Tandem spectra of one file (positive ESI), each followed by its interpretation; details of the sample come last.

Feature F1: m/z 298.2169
m/z 144.0808 / 48 [C10H10N+], 173.0835 / 490 [C11H11NO+•], 174.0882 / 73, 184.0758 / 69 [C12H10NO+], 186.0916 / 74 [C12H12NO+], 198.0917 / 65 [C13H12NO+], 200.1068 / 29 [C13H14NO+ (C7H14 lost)], 212.1068 / 25 [C14H14NO+ (C6H14 lost)], 298.2166 / 999 [precursor]
Likely formula C20H27NO ([M+H]+, ion C20H28NO+). Likely class: Quinolines and derivatives. (p = 0.96). Retention time: 12.0 min.
Candidates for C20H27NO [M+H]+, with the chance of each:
  8% 2-dec-2-enyl-3-methyl-1H-quinolin-4-one, CCCCCCCC=CCc1[nH]c2ccccc2c(=O)c1C (in silico)
  7% 3-ethyl-2-non-2-enyl-1H-quinolin-4-one, CCCCCCC=CCc1[nH]c2ccccc2c(=O)c1CC
  4% 1,3-dimethyl-2-[(E)-non-2-enyl]quinolin-4-one, CCCCCCC=CCc1c(C)c(=O)c2ccccc2n1C
  81% other

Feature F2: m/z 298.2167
m/z 144.0803 / 49 [C10H10N+], 173.0831 / 471 [C11H11NO+•], 174.0877 / 79, 184.0754 / 67 [C12H10NO+], 186.0912 / 75 [C12H12NO+], 198.0911 / 62 [C13H12NO+], 200.1068 / 28 [C13H14NO+ (C7H14 lost)], 212.1066 / 22 [C14H14NO+ (C6H14 lost)], 298.2159 / 999 [precursor]
Likely formula C20H27NO ([M+H]+, ion C20H28NO+). (p = 0.96). Retention time: 12.0 min.
Candidates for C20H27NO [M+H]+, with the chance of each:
  8% 2-dec-2-enyl-3-methyl-1H-quinolin-4-one, CCCCCCCC=CCc1[nH]c2ccccc2c(=O)c1C (in silico)
  7% 3-ethyl-2-non-2-enyl-1H-quinolin-4-one, CCCCCCC=CCc1[nH]c2ccccc2c(=O)c1CC
  4% 1,3-dimethyl-2-[(E)-non-2-enyl]quinolin-4-one, CCCCCCC=CCc1c(C)c(=O)c2ccccc2n1C
  81% other

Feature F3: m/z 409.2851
m/z 120.0445 / 25 [C7H6NO+], 176.1076 / 11 [C11H14NO+], 241.1336 / 26 [C15H17N2O+], 267.1487 / 25 [C17H19N2O+], 276.1602 / 17, 288.2328 / 28 [C19H30NO+], 297.1592 / 29 [C18H21N2O2+], 323.1764 / 48 [C20H23N2O2+ (C6H14 lost)], 330.1115 / 21, 353.2590 / 128 [C23H33N2O+ (C3H4O lost)], 409.2846 / 999 [precursor]
Likely formula C26H36N2O2 ([M+H]+, ion C26H37N2O2+). (p = 0.82). Retention time: 11.9 min.

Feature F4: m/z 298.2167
m/z 144.0809 / 37 [C10H10N+], 159.0683 / 16, 173.0837 / 384 [C11H11NO+•], 174.0883 / 61, 184.0761 / 52 [C12H10NO+], 186.0917 / 57 [C12H12NO+], 198.0918 / 48 [C13H12NO+], 200.1071 / 21 [C13H14NO+ (C7H14 lost)], 212.1075 / 18 [C14H14NO+ (C6H14 lost)], 298.2171 / 999 [precursor]
Likely formula C20H27NO ([M+H]+, ion C20H28NO+). (p = 0.96). Retention time: 11.7 min.
Candidates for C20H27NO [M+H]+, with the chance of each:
  8% 2-dec-2-enyl-3-methyl-1H-quinolin-4-one, CCCCCCCC=CCc1[nH]c2ccccc2c(=O)c1C (in silico)
  7% 3-ethyl-2-non-2-enyl-1H-quinolin-4-one, CCCCCCC=CCc1[nH]c2ccccc2c(=O)c1CC
  4% 1,3-dimethyl-2-[(E)-non-2-enyl]quinolin-4-one, CCCCCCC=CCc1c(C)c(=O)c2ccccc2n1C
  81% other

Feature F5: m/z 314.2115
m/z 97.0645 / 53 [C6H9O+], 125.0594 / 221 [C7H9O2+], 144.0813 / 52 [C10H10N+], 173.0836 / 106 [C11H11NO+•], 184.0758 / 64 [C12H10NO+], 198.0914 / 86 [C13H12NO+], 223.1695 / 130 [C14H23O2+ (C6H5N lost)], 314.2118 / 999 [precursor]
Likely formula C20H27NO2 ([M+H]+, ion C20H28NO2+). Likely class: Quinolines and derivatives. (p = 0.92). Retention time: 11.9 min.
Candidates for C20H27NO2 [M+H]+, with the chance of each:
  9% 2-((Z)-undec-4'-enyl)-4-hydroxyquinoline N-oxide, CCCCCCC=CCCCc1cc(O)c2ccccc2[n+]1[O-]
  7% 1-methoxy-3-methyl-2-[(E)-non-2-enyl]quinolin-4-one, CCCCCCC=CCc1c(C)c(=O)c2ccccc2n1OC
  5% CCCCCCCC=CCc1c(C)c(O)c2ccccc2[n+]1[O-] (in silico)
  79% other

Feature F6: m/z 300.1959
m/z 118.0650 / 30 [C8H8N+], 130.0654 / 49 [C9H8N+], 144.0810 / 103 [C10H10N+], 159.0683 / 135 [C10H9NO+•], 173.0836 / 382 [C11H11NO+•], 176.0709 / 83 [C10H10NO2+], 186.0914 / 89 [C12H12NO+], 198.0920 / 119 [C13H12NO+], 200.1071 / 77 [C13H14NO+], 212.1073 / 53 [C14H14NO+ (C5H12O lost)], 226.1235 / 31 [C15H16NO+ (C4H10O lost)], 298.2169 / 279, 300.1963 / 999 [precursor]
Likely formula C19H25NO2 ([M+H]+, ion C19H26NO2+). Likely class: Quinolines and derivatives. (p = 0.96). Retention time: 11.7 min.
Candidates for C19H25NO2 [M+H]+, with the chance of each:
  48% 1-hydroxy-3-methyl-2-[(E)-non-2-enyl]quinolin-4-one, CCCCCCC=CCc1c(C)c(=O)c2ccccc2n1O
  52% other

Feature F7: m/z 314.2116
m/z 97.0643 / 36 [C6H9O+], 125.0601 / 191 [C7H9O2+], 144.0810 / 67 [C10H10N+], 173.0835 / 138 [C11H11NO+•], 176.0715 / 57 [C10H10NO2+], 198.0919 / 90 [C13H12NO+], 212.1087 / 52, 223.1692 / 94 [C14H23O2+ (C6H5N lost)], 226.1230 / 21 [C15H16NO+ (C5H12O lost)], 314.2123 / 999 [precursor]
Likely formula C20H27NO2 ([M+H]+, ion C20H28NO2+). Likely class: Quinolines and derivatives. (p = 0.83). Retention time: 11.9 min.
Candidates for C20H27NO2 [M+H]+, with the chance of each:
  13% 1-methoxy-3-methyl-2-[(E)-non-2-enyl]quinolin-4-one, CCCCCCC=CCc1c(C)c(=O)c2ccccc2n1OC
  5% CCCCCCCC=CCc1c(C)c(O)c2ccccc2[n+]1[O-] (in silico)
  3% CCCCCCCCCC=Cc1cc(=O)c2ccccc2n1O (in silico)
  79% other

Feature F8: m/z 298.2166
m/z 111.0447 / 12, 144.0815 / 53 [C10H10N+], 159.0683 / 300 [C10H9NO+•], 173.0840 / 324 [C11H11NO+•], 184.0763 / 71 [C12H10NO+], 186.0920 / 78 [C12H12NO+], 198.0921 / 91 [C13H12NO+], 212.1074 / 35 [C14H14NO+ (C6H14 lost)], 214.1231 / 11, 226.1241 / 14, 279.1964 / 11, 298.2176 / 999 [precursor]
Likely formula C20H27NO ([M+H]+, ion C20H28NO+). Likely class: Quinolines and derivatives. (p = 0.96). Retention time: 11.7 min.
Candidates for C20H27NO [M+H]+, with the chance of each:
  30% 2-[(Z)-dec-3-enyl]-1-methylquinolin-4-one, CCCCCCC=CCCc1cc(=O)c2ccccc2n1C
  15% 3-ethyl-2-non-1-enyl-1H-quinolin-4-one, CCCCCCCC=Cc1[nH]c2ccccc2c(=O)c1CC
  6% CCCCCCCCC=CCc1cc(=O)c2ccccc2[nH]1
  5% 2-dec-2-enyl-3-methyl-1H-quinolin-4-one, CCCCCCCC=CCc1[nH]c2ccccc2c(=O)c1C (in silico)
  3% 1,3-dimethyl-2-[(E)-non-2-enyl]quinolin-4-one, CCCCCCC=CCc1c(C)c(=O)c2ccccc2n1C
  41% other

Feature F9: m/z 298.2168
m/z 144.0805 / 51 [C10H10N+], 173.0833 / 460 [C11H11NO+•], 174.0878 / 76, 184.0754 / 65 [C12H10NO+], 186.0913 / 72 [C12H12NO+], 198.0912 / 63 [C13H12NO+], 200.1065 / 31 [C13H14NO+ (C7H14 lost)], 212.1067 / 22 [C14H14NO+ (C6H14 lost)], 298.2161 / 999 [precursor]
Likely formula C20H27NO ([M+H]+, ion C20H28NO+). Likely class: Quinolines and derivatives. (p = 0.97). Retention time: 12.0 min.
Candidates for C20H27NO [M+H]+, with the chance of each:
  8% 2-dec-2-enyl-3-methyl-1H-quinolin-4-one, CCCCCCCC=CCc1[nH]c2ccccc2c(=O)c1C (in silico)
  7% 3-ethyl-2-non-2-enyl-1H-quinolin-4-one, CCCCCCC=CCc1[nH]c2ccccc2c(=O)c1CC
  4% 1,3-dimethyl-2-[(E)-non-2-enyl]quinolin-4-one, CCCCCCC=CCc1c(C)c(=O)c2ccccc2n1C
  81% other

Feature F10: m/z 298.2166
m/z 144.0806 / 56 [C10H10N+], 173.0835 / 397 [C11H11NO+•], 174.0879 / 85, 184.0757 / 72 [C12H10NO+], 186.0912 / 80 [C12H12NO+], 198.0913 / 64 [C13H12NO+], 200.1065 / 30 [C13H14NO+ (C7H14 lost)], 212.1069 / 24 [C14H14NO+ (C6H14 lost)], 298.2168 / 999 [precursor]
Likely formula C20H27NO ([M+H]+, ion C20H28NO+). Likely class: Quinolines and derivatives. (p = 0.97). Retention time: 11.8 min.
Candidates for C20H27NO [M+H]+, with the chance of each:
  8% 2-dec-2-enyl-3-methyl-1H-quinolin-4-one, CCCCCCCC=CCc1[nH]c2ccccc2c(=O)c1C (in silico)
  7% 3-ethyl-2-non-2-enyl-1H-quinolin-4-one, CCCCCCC=CCc1[nH]c2ccccc2c(=O)c1CC
  4% 1,3-dimethyl-2-[(E)-non-2-enyl]quinolin-4-one, CCCCCCC=CCc1c(C)c(=O)c2ccccc2n1C
  81% other

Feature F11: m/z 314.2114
m/z 81.0694 / 14 [C6H9+], 97.0646 / 28 [C6H9O+], 113.0594 / 18 [C6H9O2+], 118.0650 / 26 [C8H8N+], 125.0595 / 137 [C7H9O2+], 130.0651 / 35 [C9H8N+], 132.0447 / 15 [C8H6NO+], 142.0659 / 5, 144.0806 / 62 [C10H10N+], 146.0599 / 12 [C9H8NO+], 158.0599 / 35 [C10H8NO+], 160.0755 / 32 [C10H10NO+], 173.0832 / 135 [C11H11NO+•], 174.0901 / 48, 176.0711 / 37 [C10H10NO2+], 184.0761 / 57 [C12H10NO+], 186.0913 / 44 [C12H12NO+], 189.0785 / 18 [C11H11NO2+•], 198.0913 / 109 [C13H12NO+], 202.0867 / 24 [C12H12NO2+], 210.0916 / 8, 212.1072 / 54 [C14H14NO+], 216.1022 / 15 [C13H14NO2+ (C7H14 lost)], 223.1695 / 62 [C14H23O2+ (C6H5N lost)], 226.1227 / 29 [C15H16NO+ (C5H12O lost)], 240.1391 / 9 [C16H18NO+ (C4H10O lost)], 254.1547 / 10 [C17H20NO+ (C3H8O lost)], 314.2116 / 999 [precursor]
Level 4: C20H27NO2 | [M+H]+. Retention time: 11.7 min.

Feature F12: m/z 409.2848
m/z 120.0442 / 26 [C7H6NO+], 167.1437 / 15 [C11H19O+], 241.1336 / 27 [C15H17N2O+], 267.1491 / 35 [C17H19N2O+], 288.2329 / 38 [C19H30NO+], 297.1599 / 29 [C18H21N2O2+], 323.1751 / 52 [C20H23N2O2+ (C6H14 lost)], 353.2590 / 131 [C23H33N2O+ (C3H4O lost)], 409.2842 / 999 [precursor]
Likely formula C26H36N2O2 ([M+H]+, ion C26H37N2O2+). (p = 0.82). Retention time: 11.9 min.

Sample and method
Organism or sample type: Burkholderia thailandensis
Instrument: impact II
Study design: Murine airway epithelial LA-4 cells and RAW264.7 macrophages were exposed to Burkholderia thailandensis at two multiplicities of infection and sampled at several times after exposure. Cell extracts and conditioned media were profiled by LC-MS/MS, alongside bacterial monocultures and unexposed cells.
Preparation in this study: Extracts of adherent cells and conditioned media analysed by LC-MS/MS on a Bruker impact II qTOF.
Material: bacterial culture extract
Strain: E264
Study: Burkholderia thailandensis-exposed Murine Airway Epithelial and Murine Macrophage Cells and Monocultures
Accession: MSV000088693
